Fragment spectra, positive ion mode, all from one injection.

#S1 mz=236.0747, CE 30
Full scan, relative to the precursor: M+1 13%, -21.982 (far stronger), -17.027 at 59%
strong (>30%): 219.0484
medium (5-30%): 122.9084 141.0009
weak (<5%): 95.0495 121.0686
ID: Diphenylsulfone, O=S(=O)(c1ccccc1)c1ccccc1; C12H10O2S, [M+NH4]+. No standard was run. Class: Benzene and substituted derivatives. RT 14.6 min.
Candidates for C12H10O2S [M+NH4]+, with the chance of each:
Diphenylsulfone, O=S(=O)(c1ccccc1)c1ccccc1: 0.95
something else: 0.05
Peak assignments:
95.0495 = C6H7O+
141.0009 = C6H5O2S+ (piece *S(=O)(=O)c1ccccc1)
219.0484 = C12H11O2S+ loss of NH3

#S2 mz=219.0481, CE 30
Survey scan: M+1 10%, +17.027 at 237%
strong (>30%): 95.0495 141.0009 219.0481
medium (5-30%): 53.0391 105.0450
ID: The ion is C12H11O2S+. RT 14.6 min.
Peak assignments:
53.0391 = C4H5+
95.0495 = C6H7O+
141.0009 = C6H5O2S+ loss of C6H6
219.0481 = C12H11O2S+ (precursor)

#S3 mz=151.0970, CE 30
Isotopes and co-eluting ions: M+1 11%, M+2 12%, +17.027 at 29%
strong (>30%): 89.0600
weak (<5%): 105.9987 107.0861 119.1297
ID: The ion is C6H15O4+. RT 14.6 min.
Candidates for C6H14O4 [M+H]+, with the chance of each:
Triethylene glycol, OCCOCCOCCO: 0.11
something else: 0.89
Peak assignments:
89.0600 = C4H9O2+ loss of C2H6O2

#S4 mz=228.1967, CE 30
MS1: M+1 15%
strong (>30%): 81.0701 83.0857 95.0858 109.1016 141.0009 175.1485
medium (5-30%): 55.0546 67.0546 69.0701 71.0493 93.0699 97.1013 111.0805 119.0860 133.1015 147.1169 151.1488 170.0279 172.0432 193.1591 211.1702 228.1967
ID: The ion is C13H26NO2+. RT 14.6 min.
Peak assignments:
55.0546 = C4H7+
67.0546 = C5H7+
69.0701 = C5H9+
71.0493 = C4H7O+
81.0701 = C6H9+
83.0857 = C6H11+
93.0699 = C7H9+
95.0858 = C7H11+
97.1013 = C7H13+
109.1016 = C8H13+
111.0805 = C7H11O+
119.0860 = C9H11+
133.1015 = C10H13+ loss of C3H13NO2
147.1169 = C11H15+ loss of C2H11NO2
151.1488 = C11H19+ loss of C2H7NO2
175.1485 = C13H19+ loss of 2 H2O + NH3
193.1591 = C13H21O+ loss of H2O + NH3
211.1702 = C13H23O2+ loss of NH3
228.1967 = C13H26NO2+ (precursor)

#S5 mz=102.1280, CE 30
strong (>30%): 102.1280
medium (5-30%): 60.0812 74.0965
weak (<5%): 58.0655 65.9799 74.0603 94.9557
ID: The ion is C6H16N+. RT 14.5 min.
Peak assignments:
58.0655 = C3H8N+ loss of C3H8
60.0812 = C3H10N+ loss of C3H6
74.0965 = C4H12N+ loss of C2H4
102.1280 = C6H16N+ (precursor)

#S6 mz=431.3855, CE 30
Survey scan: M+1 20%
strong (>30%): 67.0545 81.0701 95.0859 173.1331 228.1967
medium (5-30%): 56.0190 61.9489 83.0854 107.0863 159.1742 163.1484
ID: Level 4: C24H51N2O4+. RT 14.5 min.
Peak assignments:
67.0545 = C5H7+
81.0701 = C6H9+
83.0854 = C6H11+
95.0859 = C7H11+
107.0863 = C8H11+
159.1742 = C10H23O+
163.1484 = C12H19+
173.1331 = C13H17+
228.1967 = C13H26NO2+

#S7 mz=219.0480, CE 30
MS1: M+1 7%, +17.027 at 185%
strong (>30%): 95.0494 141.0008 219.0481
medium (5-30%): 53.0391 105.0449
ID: Ion C12H11O2S+, likely [M+H]+ of C12H10O2S; structure open. Class: Benzene and substituted derivatives. RT 14.5 min.
Candidates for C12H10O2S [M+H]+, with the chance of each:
Diphenylsulfone, O=S(=O)(c1ccccc1)c1ccccc1: 0.47
something else: 0.53
Peak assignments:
53.0391 = C4H5+
95.0494 = C6H7O+
141.0008 = C6H5O2S+ loss of C6H6
219.0481 = C12H11O2S+ (precursor)

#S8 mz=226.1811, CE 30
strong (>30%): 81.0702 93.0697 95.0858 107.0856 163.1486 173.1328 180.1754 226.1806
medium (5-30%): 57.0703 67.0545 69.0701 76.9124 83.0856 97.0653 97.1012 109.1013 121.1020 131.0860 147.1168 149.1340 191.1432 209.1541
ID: The ion is C13H24NO2+. RT 14.6 min.
Peak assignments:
57.0703 = C4H9+
67.0545 = C5H7+
69.0701 = C5H9+
81.0702 = C6H9+
83.0856 = C6H11+
93.0697 = C7H9+
95.0858 = C7H11+
97.0653 = C6H9O+
97.1012 = C7H13+
107.0856 = C8H11+
109.1013 = C8H13+
121.1020 = C9H13+
131.0860 = C10H11+ loss of C3H13NO2
147.1168 = C11H15+ loss of C2H9NO2
163.1486 = C12H19+ loss of CH5NO2
173.1328 = C13H17+ loss of 2 H2O + NH3
180.1754 = C12H22N+ loss of CH2O2
191.1432 = C13H19O+ loss of H2O + NH3
209.1541 = C13H21O2+ loss of NH3
226.1806 = C13H24NO2+ (precursor)

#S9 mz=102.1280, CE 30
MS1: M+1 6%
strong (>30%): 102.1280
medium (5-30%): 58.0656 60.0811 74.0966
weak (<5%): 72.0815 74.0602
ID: The ion is C6H16N+. RT 14.6 min.
Peak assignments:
58.0656 = C3H8N+ loss of C3H8
60.0811 = C3H10N+ loss of C3H6
72.0815 = C4H10N+ loss of C2H6
74.0966 = C4H12N+ loss of C2H4
102.1280 = C6H16N+ (precursor)

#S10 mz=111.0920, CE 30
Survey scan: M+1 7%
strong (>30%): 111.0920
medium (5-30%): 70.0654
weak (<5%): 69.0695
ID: The ion is C6H11N2+. RT 14.6 min.
Peak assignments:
69.0695 = C5H9+ loss of CH2N2
70.0654 = C4H8N+ loss of C2H3N
111.0920 = C6H11N2+ (precursor)

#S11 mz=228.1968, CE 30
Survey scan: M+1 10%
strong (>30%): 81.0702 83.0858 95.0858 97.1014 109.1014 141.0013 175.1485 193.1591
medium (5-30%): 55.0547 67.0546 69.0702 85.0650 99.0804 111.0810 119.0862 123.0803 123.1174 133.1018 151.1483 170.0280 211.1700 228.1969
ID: The ion is C13H26NO2+. RT 14.5 min.
Peak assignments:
55.0547 = C4H7+
67.0546 = C5H7+
69.0702 = C5H9+
81.0702 = C6H9+
83.0858 = C6H11+
85.0650 = C5H9O+
95.0858 = C7H11+
97.1014 = C7H13+
99.0804 = C6H11O+
109.1014 = C8H13+
111.0810 = C7H11O+
119.0862 = C9H11+
123.0803 = C8H11O+
123.1174 = C9H15+
133.1018 = C10H13+ loss of C3H13NO2
151.1483 = C11H19+ loss of C2H7NO2
175.1485 = C13H19+ loss of 2 H2O + NH3
193.1591 = C13H21O+ loss of H2O + NH3
211.1700 = C13H23O2+ loss of NH3
228.1969 = C13H26NO2+ (precursor)

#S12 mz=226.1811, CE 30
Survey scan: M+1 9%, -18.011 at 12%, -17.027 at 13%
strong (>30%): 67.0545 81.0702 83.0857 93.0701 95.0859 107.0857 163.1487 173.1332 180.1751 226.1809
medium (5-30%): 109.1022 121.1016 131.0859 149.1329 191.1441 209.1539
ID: The ion is C13H24NO2+. RT 14.6 min.
Peak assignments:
67.0545 = C5H7+
81.0702 = C6H9+
83.0857 = C6H11+
93.0701 = C7H9+
95.0859 = C7H11+
107.0857 = C8H11+
109.1022 = C8H13+
121.1016 = C9H13+
131.0859 = C10H11+ loss of C3H13NO2
149.1329 = C11H17+ loss of C2H7NO2
163.1487 = C12H19+ loss of CH5NO2
173.1332 = C13H17+ loss of 2 H2O + NH3
180.1751 = C12H22N+ loss of CH2O2
191.1441 = C13H19O+ loss of H2O + NH3
209.1539 = C13H21O2+ loss of NH3
226.1809 = C13H24NO2+ (precursor)

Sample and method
Mass spectrometer: Thermo Q Exactive Plus Orbitrap
Study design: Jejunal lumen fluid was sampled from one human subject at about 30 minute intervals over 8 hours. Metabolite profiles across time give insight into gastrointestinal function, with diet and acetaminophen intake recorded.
Method: HILIC, positive mode
Run type: pooled QC
Sample metadata: material: Jejunum
Data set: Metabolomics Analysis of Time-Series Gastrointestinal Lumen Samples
